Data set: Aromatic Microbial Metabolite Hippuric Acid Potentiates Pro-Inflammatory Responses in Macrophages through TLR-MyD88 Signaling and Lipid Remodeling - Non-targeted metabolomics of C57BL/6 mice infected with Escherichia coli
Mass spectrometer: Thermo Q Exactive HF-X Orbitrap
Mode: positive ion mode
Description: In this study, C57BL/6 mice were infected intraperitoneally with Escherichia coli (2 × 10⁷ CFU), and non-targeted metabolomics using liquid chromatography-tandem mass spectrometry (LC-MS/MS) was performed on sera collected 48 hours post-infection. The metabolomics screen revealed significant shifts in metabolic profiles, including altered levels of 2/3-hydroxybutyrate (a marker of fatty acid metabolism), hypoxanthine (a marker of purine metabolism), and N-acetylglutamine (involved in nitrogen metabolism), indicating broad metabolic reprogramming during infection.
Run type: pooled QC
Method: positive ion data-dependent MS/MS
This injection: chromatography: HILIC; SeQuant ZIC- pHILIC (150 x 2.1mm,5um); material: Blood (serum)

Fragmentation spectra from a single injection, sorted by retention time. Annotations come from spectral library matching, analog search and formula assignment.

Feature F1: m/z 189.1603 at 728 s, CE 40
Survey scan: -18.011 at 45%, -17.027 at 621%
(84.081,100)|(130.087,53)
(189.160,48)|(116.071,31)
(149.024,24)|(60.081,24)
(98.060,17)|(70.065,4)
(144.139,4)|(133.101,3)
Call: Ion formula C9H21N2O2+; adduct and structure open. Likely class: Carboxylic acids and derivatives.
Peak formulas, by exact mass: 60.081 C3H10N+; 70.065 C4H8N+; 84.081 C5H10N+; 98.060 C5H8NO+ (C4H13NO lost); 116.071 C5H10NO2+ (C4H11N lost); 130.087 C6H12NO2+ (C3H9N lost); 144.139 C8H18NO+ (CH3NO lost); 189.160 C9H21N2O2+ (precursor)

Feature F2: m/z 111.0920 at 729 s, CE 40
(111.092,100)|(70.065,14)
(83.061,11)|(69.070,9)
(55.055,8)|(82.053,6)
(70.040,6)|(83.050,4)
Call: Ion formula C6H11N2+; adduct and structure open.
Peak formulas, by exact mass: 55.055 C4H7+ (C2H4N2 lost); 69.070 C5H9+ (CH2N2 lost); 70.065 C4H8N+ (C2H3N lost); 83.061 C4H7N2+ (C2H4 lost); 111.092 C6H11N2+ (precursor)

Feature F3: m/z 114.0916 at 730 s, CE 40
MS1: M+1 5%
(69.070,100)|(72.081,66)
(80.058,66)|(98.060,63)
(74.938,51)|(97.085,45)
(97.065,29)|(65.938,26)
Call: Likely formula C6H11NO ([M+H]+, ion C6H12NO+).
Peak formulas, by exact mass: 69.070 C5H9+ (CH3NO lost); 72.081 C4H10N+ (C2H2O lost); 97.065 C6H9O+ (NH3 lost); 98.060 C5H8NO+ (CH4 lost)
Candidates for C6H11NO [M+H]+, with the chance of each: 0.07 Caprolactam, OC1=NCCCCC1; 0.03 5-iminohexan-2-one, CC(=N)CCC(C)=O; 0.90 none of these

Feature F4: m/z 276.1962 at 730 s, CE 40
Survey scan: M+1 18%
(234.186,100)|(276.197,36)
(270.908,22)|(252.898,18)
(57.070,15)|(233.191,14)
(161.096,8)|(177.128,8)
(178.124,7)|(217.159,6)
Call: Ion formula C17H26NO2+; adduct and structure open.
Peak formulas, by exact mass: 57.070 C4H9+; 161.096 C11H13O+; 177.128 C12H17O+ (C5H9NO lost); 178.124 C11H16NO+ (C6H10O lost); 217.159 C15H21O+ (C2H5NO lost); 233.191 C16H25O+ (HNCO lost); 234.186 C15H24NO+ (C2H2O lost); 276.197 C17H26NO2+ (precursor)
Candidates for C17H25NO2 [M+H]+, with the chance of each: 0.10 CC(C)(C)c1cc(C2CC(=O)N2)cc(C(C)(C)C)c1O (in silico); 0.03 3-(3,5-ditert-butyl-2-hydroxyphenyl)prop-2-enamide, CC(C)(C)c1cc(C=CC(N)=O)c(O)c(C(C)(C)C)c1; 0.87 none of these

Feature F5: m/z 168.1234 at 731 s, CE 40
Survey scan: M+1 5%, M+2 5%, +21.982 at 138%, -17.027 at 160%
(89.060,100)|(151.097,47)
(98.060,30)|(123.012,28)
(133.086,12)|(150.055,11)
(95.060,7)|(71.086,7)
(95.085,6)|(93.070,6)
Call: Ion formula C6H18NO4+; adduct and structure open. Likely class: Organooxygen compounds.
Peak formulas, by exact mass: 71.086 C5H11+ (CH7NO4 lost); 89.060 C4H9O2+ (C2H9NO2 lost); 133.086 C6H13O3+ (H2O + NH3 lost); 151.097 C6H15O4+ (NH3 lost)

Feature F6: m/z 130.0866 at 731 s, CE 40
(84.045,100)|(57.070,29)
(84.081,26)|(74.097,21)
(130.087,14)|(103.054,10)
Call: Ion formula C6H12NO2+; adduct and structure open. May be an in-source fragment.
Peak formulas, by exact mass: 57.070 C4H9+ (C2H3NO2 lost); 74.097 C4H12N+ (C2O2 lost); 84.045 C4H6NO+ (C2H6O lost); 84.081 C5H10N+ (CH2O2 lost); 130.087 C6H12NO2+ (precursor)

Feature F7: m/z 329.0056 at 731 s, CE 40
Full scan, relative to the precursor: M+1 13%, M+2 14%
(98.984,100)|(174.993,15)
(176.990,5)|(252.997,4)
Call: Unknown.

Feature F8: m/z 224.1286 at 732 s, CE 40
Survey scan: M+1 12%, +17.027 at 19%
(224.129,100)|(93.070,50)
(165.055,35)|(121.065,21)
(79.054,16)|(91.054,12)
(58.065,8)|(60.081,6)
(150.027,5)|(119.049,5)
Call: Ion formula C12H18NO3+; adduct and structure open.
Peak formulas, by exact mass: 58.065 C3H8N+; 60.081 C3H10N+; 79.054 C6H7+; 91.054 C7H7+; 93.070 C7H9+; 119.049 C8H7O+; 121.065 C8H9O+; 165.055 C9H9O3+ (C3H9N lost); 224.129 C12H18NO3+ (precursor)
Candidates for C12H18NO3 [M]+, with the chance of each: 0.10 tyrosine betaine, C[N+](C)(C)C(Cc1ccc(O)cc1)C(=O)O; 0.05 C[N+](C)(C)CC(OC(=O)O)c1ccccc1 (in silico); 0.85 none of these

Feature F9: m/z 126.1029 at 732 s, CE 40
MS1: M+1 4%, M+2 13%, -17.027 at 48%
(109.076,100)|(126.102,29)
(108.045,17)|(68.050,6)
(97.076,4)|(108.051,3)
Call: Ion formula C6H12N3+; adduct and structure open. Likely class: Organonitrogen compounds.
Peak formulas, by exact mass: 68.050 C4H6N+ (C2H6N2 lost); 97.076 C5H9N2+ (CH3N lost); 109.076 C6H9N2+ (NH3 lost); 126.102 C6H12N3+ (precursor)

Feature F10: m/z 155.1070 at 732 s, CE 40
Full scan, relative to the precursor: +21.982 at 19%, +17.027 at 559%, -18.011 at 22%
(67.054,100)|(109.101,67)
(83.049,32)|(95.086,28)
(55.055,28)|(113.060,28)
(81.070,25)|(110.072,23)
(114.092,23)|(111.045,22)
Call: Ion formula C9H15O2+; adduct and structure open.
Peak formulas, by exact mass: 55.055 C4H7+; 67.054 C5H7+ (C4H8O2 lost); 81.070 C6H9+ (C3H6O2 lost); 83.049 C5H7O+ (C4H8O lost); 95.086 C7H11+ (C2H4O2 lost); 109.101 C8H13+ (CH2O2 lost); 111.045 C6H7O2+ (C3H8 lost); 113.060 C6H9O2+ (C3H6 lost)

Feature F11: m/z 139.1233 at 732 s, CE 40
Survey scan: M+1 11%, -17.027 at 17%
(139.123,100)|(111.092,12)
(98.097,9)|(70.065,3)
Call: Ion formula C8H15N2+; adduct and structure open.
Peak formulas, by exact mass: 70.065 C4H8N+ (C4H7N lost); 98.097 C6H12N+ (C2H3N lost); 111.092 C6H11N2+ (C2H4 lost); 139.123 C8H15N2+ (precursor)

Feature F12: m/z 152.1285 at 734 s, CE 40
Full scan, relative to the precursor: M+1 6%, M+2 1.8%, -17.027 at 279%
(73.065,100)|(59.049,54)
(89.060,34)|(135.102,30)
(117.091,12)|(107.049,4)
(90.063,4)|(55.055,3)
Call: Likely formula C6H14O3 ([M+NH4]+, ion C6H18NO3+). Likely class: Organooxygen compounds.
Peak formulas, by exact mass: 59.049 C3H7O+ (C3H11NO2 lost); 73.065 C4H9O+ (C2H9NO2 lost); 89.060 C4H9O2+ (C2H9NO lost); 117.091 C6H13O2+ (H2O + NH3 lost); 135.102 C6H15O3+ (NH3 lost)
Candidates for C6H14O3 [M+NH4]+, with the chance of each: 0.60 2-(2-Ethoxyethoxy)ethanol, CCOCCOCCO; 0.40 none of these

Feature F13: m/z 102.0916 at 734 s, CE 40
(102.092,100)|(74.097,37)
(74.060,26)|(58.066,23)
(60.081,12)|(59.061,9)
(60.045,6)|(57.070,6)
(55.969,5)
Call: Ion formula C5H12NO+; adduct and structure open. May be an in-source fragment.
Peak formulas, by exact mass: 57.070 C4H9+ (CH3NO lost); 58.066 C3H8N+ (C2H4O lost); 60.045 C2H6NO+ (C3H6 lost); 60.081 C3H10N+ (C2H2O lost); 74.060 C3H8NO+ (C2H4 lost); 74.097 C4H12N+ (CO lost); 102.092 C5H12NO+ (precursor)

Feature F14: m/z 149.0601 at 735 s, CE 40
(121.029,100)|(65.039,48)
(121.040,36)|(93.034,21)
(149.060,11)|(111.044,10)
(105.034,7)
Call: Ion formula C9H9O2+; adduct and structure open.
Peak formulas, by exact mass: 65.039 C5H5+ (C4H4O2 lost); 93.034 C6H5O+ (C3H4O lost); 105.034 C7H5O+ (C2H4O lost); 111.044 C6H7O2+ (C3H2 lost); 121.029 C7H5O2+ (C2H4 lost); 149.060 C9H9O2+ (precursor)
Candidates for C9H10O3 [M+H-H2O]+, with the chance of each: 0.20 Ethyl salicylate, CCOC(=O)c1ccccc1O; 0.03 2-Ethoxybenzoic acid, CCOc1ccccc1C(=O)O; 0.77 none of these

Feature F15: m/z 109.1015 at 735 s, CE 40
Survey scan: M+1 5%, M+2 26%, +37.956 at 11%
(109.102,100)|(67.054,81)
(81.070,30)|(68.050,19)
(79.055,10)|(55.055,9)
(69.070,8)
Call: Ion formula C8H13+; adduct and structure open.
Peak formulas, by exact mass: 55.055 C4H7+ (C4H6 lost); 67.054 C5H7+ (C3H6 lost); 69.070 C5H9+ (C3H4 lost); 79.055 C6H7+ (C2H6 lost); 81.070 C6H9+ (C2H4 lost); 109.102 C8H13+ (precursor)

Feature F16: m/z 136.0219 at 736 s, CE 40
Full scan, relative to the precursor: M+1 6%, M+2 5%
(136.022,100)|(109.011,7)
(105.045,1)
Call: Ion formula C7H6NS+; adduct and structure open.
Peak formulas, by exact mass: 109.011 C6H5S+ (HCN lost); 136.022 C7H6NS+ (precursor)

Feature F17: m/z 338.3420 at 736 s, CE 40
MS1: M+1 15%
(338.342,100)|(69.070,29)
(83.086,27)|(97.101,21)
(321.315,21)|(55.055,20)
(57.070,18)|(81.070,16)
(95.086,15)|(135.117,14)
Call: C22H43NO, seen as [M+H]+: FA 22:1 amide. Belongs to fatty acid amide.
Peak formulas, by exact mass: 55.055 C4H7+; 57.070 C4H9+; 69.070 C5H9+; 81.070 C6H9+; 83.086 C6H11+; 95.086 C7H11+; 97.101 C7H13+; 135.117 C10H15+; 321.315 C22H41O+ (NH3 lost); 338.342 C22H44NO+ (precursor)

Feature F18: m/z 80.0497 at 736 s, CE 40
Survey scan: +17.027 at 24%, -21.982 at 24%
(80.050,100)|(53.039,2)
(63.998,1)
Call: Ion formula C5H6N+; adduct and structure open.
Peak formulas, by exact mass: 53.039 C4H5+ (HCN lost); 80.050 C5H6N+ (precursor)

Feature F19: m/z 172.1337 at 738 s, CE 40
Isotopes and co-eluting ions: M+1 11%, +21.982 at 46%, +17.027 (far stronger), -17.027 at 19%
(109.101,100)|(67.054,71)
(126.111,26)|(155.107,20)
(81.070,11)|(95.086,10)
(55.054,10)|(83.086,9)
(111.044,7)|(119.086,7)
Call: Ion formula C9H18NO2+; adduct and structure open.
Peak formulas, by exact mass: 55.054 C4H7+; 67.054 C5H7+; 81.070 C6H9+ (C3H9NO2 lost); 83.086 C6H11+ (C3H7NO2 lost); 95.086 C7H11+ (C2H7NO2 lost); 109.101 C8H13+ (CH5NO2 lost); 119.086 C9H11+ (2 H2O + NH3 lost); 155.107 C9H15O2+ (NH3 lost)

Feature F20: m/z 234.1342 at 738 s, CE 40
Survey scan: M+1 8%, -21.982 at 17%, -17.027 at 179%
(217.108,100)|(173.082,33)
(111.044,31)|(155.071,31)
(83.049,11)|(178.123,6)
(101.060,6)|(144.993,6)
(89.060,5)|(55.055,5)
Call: Ion formula C10H20NO5+; adduct and structure open.
Peak formulas, by exact mass: 55.055 C4H7+; 83.049 C5H7O+; 89.060 C4H9O2+; 101.060 C5H9O2+; 111.044 C6H7O2+; 155.071 C8H11O3+ (C2H9NO2 lost); 173.082 C8H13O4+ (C2H7NO lost); 217.108 C10H17O5+ (NH3 lost)

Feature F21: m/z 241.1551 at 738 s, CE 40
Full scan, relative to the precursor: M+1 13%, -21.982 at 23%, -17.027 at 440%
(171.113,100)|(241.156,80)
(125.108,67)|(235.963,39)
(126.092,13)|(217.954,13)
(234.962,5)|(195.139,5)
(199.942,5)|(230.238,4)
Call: Ion formula C12H21N2O3+; adduct and structure open. Likely class: Carboxylic acids and derivatives.
Peak formulas, by exact mass: 125.108 C7H13N2+; 126.092 C7H12NO+; 171.113 C8H15N2O2+ (C4H6O lost); 241.156 C12H21N2O3+ (precursor)

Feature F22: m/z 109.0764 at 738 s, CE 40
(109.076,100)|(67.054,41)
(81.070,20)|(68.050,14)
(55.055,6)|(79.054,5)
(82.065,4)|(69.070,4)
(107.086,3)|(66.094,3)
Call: Ion formula C6H9N2+; adduct and structure open. Likely class: Diazines. May be an in-source fragment.
Peak formulas, by exact mass: 55.055 C4H7+ (C2H2N2 lost); 67.054 C5H7+ (CH2N2 lost); 68.050 C4H6N+ (C2H3N lost); 69.070 C5H9+ (CN2 lost); 82.065 C5H8N+ (HCN lost); 109.076 C6H9N2+ (precursor)

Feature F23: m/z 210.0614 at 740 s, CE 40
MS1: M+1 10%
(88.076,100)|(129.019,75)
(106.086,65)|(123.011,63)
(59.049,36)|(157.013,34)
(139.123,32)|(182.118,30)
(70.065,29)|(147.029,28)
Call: Ion formula C6H12NO7+; adduct and structure open. Likely class: Carboxylic acids and derivatives.
Peak formulas, by exact mass: 59.049 C3H7O+; 129.019 C5H5O4+ (CH7NO3 lost); 147.029 C5H7O5+ (CH5NO2 lost); 157.013 C6H5O5+ (2 H2O + NH3 lost)

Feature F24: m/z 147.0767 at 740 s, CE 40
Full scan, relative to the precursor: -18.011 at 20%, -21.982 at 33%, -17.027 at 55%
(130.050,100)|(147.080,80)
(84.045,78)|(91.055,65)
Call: Ion formula C5H11N2O3+; adduct and structure open.
Peak formulas, by exact mass: 84.045 C4H6NO+ (CH5NO2 lost); 130.050 C5H8NO3+ (NH3 lost)
Candidates for C5H10N2O3 [M+H]+, with the chance of each: 0.07 Glutamine, NC(=O)CCC(N)C(=O)O; 0.06 2,3-diamino-4-oxopentanoic acid, CC(=O)C(N)C(N)C(=O)O; 0.87 none of these

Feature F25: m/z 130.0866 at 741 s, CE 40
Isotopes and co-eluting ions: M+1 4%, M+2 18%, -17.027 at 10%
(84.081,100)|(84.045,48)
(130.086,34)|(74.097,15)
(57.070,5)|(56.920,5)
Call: Ion formula C6H12NO2+; adduct and structure open. May be an in-source fragment.
Peak formulas, by exact mass: 57.070 C4H9+ (C2H3NO2 lost); 74.097 C4H12N+ (C2O2 lost); 84.045 C4H6NO+ (C2H6O lost); 84.081 C5H10N+ (CH2O2 lost); 130.086 C6H12NO2+ (precursor)

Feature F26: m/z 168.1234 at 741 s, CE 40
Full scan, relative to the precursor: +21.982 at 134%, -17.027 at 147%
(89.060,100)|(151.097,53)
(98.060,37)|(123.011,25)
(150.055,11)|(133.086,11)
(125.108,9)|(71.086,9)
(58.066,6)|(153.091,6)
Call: Ion formula C6H18NO4+; adduct and structure open. Likely class: Organooxygen compounds.
Peak formulas, by exact mass: 71.086 C5H11+ (CH7NO4 lost); 89.060 C4H9O2+ (C2H9NO2 lost); 133.086 C6H13O3+ (H2O + NH3 lost); 151.097 C6H15O4+ (NH3 lost)

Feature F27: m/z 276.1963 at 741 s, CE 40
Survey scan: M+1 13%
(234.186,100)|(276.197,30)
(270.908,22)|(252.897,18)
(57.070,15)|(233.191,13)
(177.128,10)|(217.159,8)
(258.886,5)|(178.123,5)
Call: Ion formula C17H26NO2+; adduct and structure open.
Peak formulas, by exact mass: 57.070 C4H9+; 177.128 C12H17O+ (C5H9NO lost); 178.123 C11H16NO+ (C6H10O lost); 217.159 C15H21O+ (C2H5NO lost); 233.191 C16H25O+ (HNCO lost); 234.186 C15H24NO+ (C2H2O lost); 276.197 C17H26NO2+ (precursor)
Candidates for C17H25NO2 [M+H]+, with the chance of each: 0.10 CC(C)(C)c1cc(C2CC(=O)N2)cc(C(C)(C)C)c1O (in silico); 0.03 3-(3,5-ditert-butyl-2-hydroxyphenyl)prop-2-enamide, CC(C)(C)c1cc(C=CC(N)=O)c(O)c(C(C)(C)C)c1; 0.87 none of these

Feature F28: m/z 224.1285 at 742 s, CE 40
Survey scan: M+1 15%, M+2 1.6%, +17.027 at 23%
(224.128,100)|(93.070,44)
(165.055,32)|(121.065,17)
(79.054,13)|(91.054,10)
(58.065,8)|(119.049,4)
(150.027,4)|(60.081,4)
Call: Ion formula C12H18NO3+; adduct and structure open.
Peak formulas, by exact mass: 58.065 C3H8N+; 60.081 C3H10N+; 79.054 C6H7+; 91.054 C7H7+; 93.070 C7H9+; 119.049 C8H7O+; 121.065 C8H9O+; 165.055 C9H9O3+ (C3H9N lost); 224.128 C12H18NO3+ (precursor)
Candidates for C12H18NO3 [M]+, with the chance of each: 0.10 tyrosine betaine, C[N+](C)(C)C(Cc1ccc(O)cc1)C(=O)O; 0.05 C[N+](C)(C)CC(OC(=O)O)c1ccccc1 (in silico); 0.85 none of these

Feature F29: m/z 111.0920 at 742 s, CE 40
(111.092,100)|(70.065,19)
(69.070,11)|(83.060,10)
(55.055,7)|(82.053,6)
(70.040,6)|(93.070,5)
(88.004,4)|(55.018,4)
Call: Ion formula C6H11N2+; adduct and structure open.
Peak formulas, by exact mass: 55.055 C4H7+ (C2H4N2 lost); 69.070 C5H9+ (CH2N2 lost); 70.065 C4H8N+ (C2H3N lost); 83.060 C4H7N2+ (C2H4 lost); 111.092 C6H11N2+ (precursor)

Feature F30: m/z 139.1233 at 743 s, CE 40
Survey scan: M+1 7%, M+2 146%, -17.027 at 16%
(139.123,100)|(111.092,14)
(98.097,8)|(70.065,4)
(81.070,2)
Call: Ion formula C8H15N2+; adduct and structure open.
Peak formulas, by exact mass: 70.065 C4H8N+ (C4H7N lost); 81.070 C6H9+ (C2H6N2 lost); 98.097 C6H12N+ (C2H3N lost); 111.092 C6H11N2+ (C2H4 lost); 139.123 C8H15N2+ (precursor)
